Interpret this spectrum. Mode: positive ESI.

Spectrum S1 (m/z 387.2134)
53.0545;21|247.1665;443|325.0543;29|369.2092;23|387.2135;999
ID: The ion is C21H32NaO5+. Likely class: Prenol lipids. Confidence 0.92. Observed at 0.7 min.
Structure candidates for C21H32O5 [M+Na]+, most likely first: CC(C)=CCCC(C)(O)C1(O)CCC2(C)OC3=C(CC21)C(=O)C(O)CC3 (in silico): 0.07 | CC(CCCC(C)C1CCC2(C)OC3=C(CC12)C(=O)CCC3O)C(=O)O (in silico): 0.03 | not listed: 0.90
Fragment ions: 247.1665 C14H24NaO2+ (C7H8O3 lost) | 387.2135 C21H32NaO5+ precursor

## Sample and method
MS platform: Q Exactive
Method: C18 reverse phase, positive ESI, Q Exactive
Run type: blank
Data set: Chemical and Genetic Fungal Diversity
Accession: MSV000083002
